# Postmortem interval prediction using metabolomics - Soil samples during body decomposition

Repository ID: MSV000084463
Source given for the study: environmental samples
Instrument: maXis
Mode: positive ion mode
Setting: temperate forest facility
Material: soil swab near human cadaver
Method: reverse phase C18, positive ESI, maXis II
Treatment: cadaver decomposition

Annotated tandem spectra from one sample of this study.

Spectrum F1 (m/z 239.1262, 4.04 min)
strong (>30%): 163.0746 [C10H11O2+]
medium (5-30%): 105.0334 [C7H5O+] 164.0785
weak (<5%): 239.1224
Annotation: Likely formula C13H18O4 ([M+H]+, ion C13H19O4+). Class: Benzene and substituted derivatives. (p = 1.00).
Ranked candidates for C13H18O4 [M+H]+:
  0.30 1-(2-hydroxypropoxy)propan-2-yl benzoate, CC(O)COCC(C)OC(=O)c1ccccc1
  0.12 3-(3-hydroxypropoxy)propyl benzoate, O=C(OCCCOCCCO)c1ccccc1
  0.06 2-(2-hydroxypropoxy)propyl benzoate, CC(O)COC(C)COC(=O)c1ccccc1
  0.06 1-(1-hydroxypropan-2-yloxy)propan-2-yl benzoate, CC(CO)OCC(C)OC(=O)c1ccccc1
  0.03 2-(1-hydroxypropan-2-yloxy)propyl benzoate, CC(CO)OC(C)COC(=O)c1ccccc1
  0.43 not listed

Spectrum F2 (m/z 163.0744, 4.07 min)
strong (>30%): 105.0336 [C7H5O+] 163.0738 [C10H11O2+ precursor]
weak (<5%): 91.0532 [C7H7+] 106.0250
Annotation: The ion is C10H11O2+. Possibly formed in the source. (p = 0.92)

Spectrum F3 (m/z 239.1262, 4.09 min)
strong (>30%): 163.0743 [C10H11O2+]
medium (5-30%): 105.0328 [C7H5O+] 117.0913 [C6H13O2+] 164.0767 239.1271 [C13H19O4+ precursor]
Annotation: Likely formula C13H18O4 ([M+H]+, ion C13H19O4+). Class: Benzene and substituted derivatives. (p = 0.99).
Ranked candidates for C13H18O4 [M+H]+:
  0.30 1-(2-hydroxypropoxy)propan-2-yl benzoate, CC(O)COCC(C)OC(=O)c1ccccc1
  0.12 3-(3-hydroxypropoxy)propyl benzoate, O=C(OCCCOCCCO)c1ccccc1
  0.06 2-(2-hydroxypropoxy)propyl benzoate, CC(O)COC(C)COC(=O)c1ccccc1
  0.06 1-(1-hydroxypropan-2-yloxy)propan-2-yl benzoate, CC(CO)OCC(C)OC(=O)c1ccccc1
  0.03 2-(1-hydroxypropan-2-yloxy)propyl benzoate, CC(CO)OC(C)COC(=O)c1ccccc1
  0.43 not listed

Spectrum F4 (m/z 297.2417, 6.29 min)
strong (>30%): 95.0868 [C7H11+] 169.1195 279.2309 [C18H31O2+]
medium (5-30%): 109.1046 110.1058 111.1163 [C8H15+] 121.1006 [C9H13+] 123.1129 147.1107 151.1164 188.1467 233.2310 261.2231 [C18H29O+] 280.2328 281.2394
weak (<5%): 97.1025 125.1001 138.1319 141.0924 [C8H13O2+] 153.0834 154.0964 155.1053 [C9H15O2+] 155.1391 165.1372 167.1330 169.1521 177.1703 187.0017 193.0867 195.1419 223.1496 223.1757 239.2396 245.2156 279.1736 295.2481
Annotation: The ion is C18H33O3+. (p = 0.99)

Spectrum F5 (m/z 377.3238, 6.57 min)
strong (>30%): 195.1220 [C8H19O5+] 377.3261 [C21H45O5+ precursor]
medium (5-30%): 85.1028 [C6H13+] 89.0597 113.1341 [C8H17+] 133.0847 177.1125 196.1266
weak (<5%): 85.0865 86.1074 87.0421 97.1053 99.1184 [C7H15+] 107.0691 111.1165 117.0877 125.1124 133.0616 175.0987 183.2215 196.0944 202.9981 230.1445 231.1109 245.2146 255.2083 269.2319 271.2331 277.2053 303.2094 319.1956 334.3039 343.2521 357.1908 375.2997 375.3289
Annotation: Likely formula C21H44O5 ([M+H]+, ion C21H45O5+). Class: Organooxygen compounds. (p = 0.92).
Ranked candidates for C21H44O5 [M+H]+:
  0.43 2-[2-[2-(2-tridecoxyethoxy)ethoxy]ethoxy]ethanol, CCCCCCCCCCCCCOCCOCCOCCOCCO
  0.05 2-[2-[2-[2-(11-methyldodecoxy)ethoxy]ethoxy]ethoxy]ethanol, CC(C)CCCCCCCCCCOCCOCCOCCOCCO
  0.52 not listed

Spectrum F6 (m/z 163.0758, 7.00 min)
strong (>30%): 105.0328 [C7H5O+] 163.0751 [C10H11O2+ precursor]
medium (5-30%): 106.0333
Annotation: The ion is C10H11O2+. (p = 1.00).
Ranked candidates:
  0.21 Allyl benzoate, C=CCOC(=O)c1ccccc1 as [M+H]+
  0.11 Benzoylacetone, CC(=O)CC(=O)c1ccccc1 as [M+H]+
  0.06 3-hydroxypropyl benzoate, O=C(OCCCO)c1ccccc1 as [M+H-H2O]+
  0.62 not listed

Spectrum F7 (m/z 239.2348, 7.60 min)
strong (>30%): 81.0702 [C6H9+] 83.0860 [C6H11+] 85.1009 [C6H13+] 95.0840 [C7H11+] 97.1012 [C7H13+] 109.1013 [C8H13+] 123.1155 [C9H15+] 163.0742
medium (5-30%): 84.0907 86.0964 93.0748 95.0627 96.0793 97.0619 97.0825 99.0833 99.0983 99.1185 [C7H15+] 100.1157 106.0343 108.8668 110.1052 125.1340 [C9H17+] 127.1482 [C9H19+] 137.1102 137.1333 [C10H17+] 142.1623 163.0508 165.1658 167.1361 175.1135 193.1441 205.1769 219.9641 221.2244 [C16H29+] 222.2334
Annotation: The ion is C16H31O+. Class: Fatty Acyls. (p = 1.00)

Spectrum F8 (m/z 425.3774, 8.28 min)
strong (>30%): 109.1009 [C8H13+] 205.1933 [C15H25+] 425.3789 [C30H49O+ precursor]
medium (5-30%): 95.0858 [C7H11+] 107.0861 [C8H11+] 121.0985 123.1104 127.1126 [C8H15O+] 135.1135 137.1343 [C10H17+] 163.1535 173.1254 175.1436 177.1631 [C13H21+] 180.9806 189.1578 191.1470 191.1715 203.1801 [C15H23+] 206.1992 207.1639 217.1921 219.1932 219.2091 [C16H27+] 231.1734 [C16H23O+] 231.2110 [C17H27+] 243.2056 245.2229 259.2389 [C19H31+] 269.2293 [C20H29+] 271.2356 285.2410 329.2851 [C23H37O+] 407.3696 [C30H47+] 408.3751 423.3584
Annotation: The ion is C30H49O+. (p = 0.99).
Ranked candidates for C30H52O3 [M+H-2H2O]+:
  0.21 Protopanaxadiol, CC(C)=CCCC(C)(O)C1CCC2(C)C1C(O)CC1C3(C)CCC(O)C(C)(C)C3CCC12C
  0.79 not listed
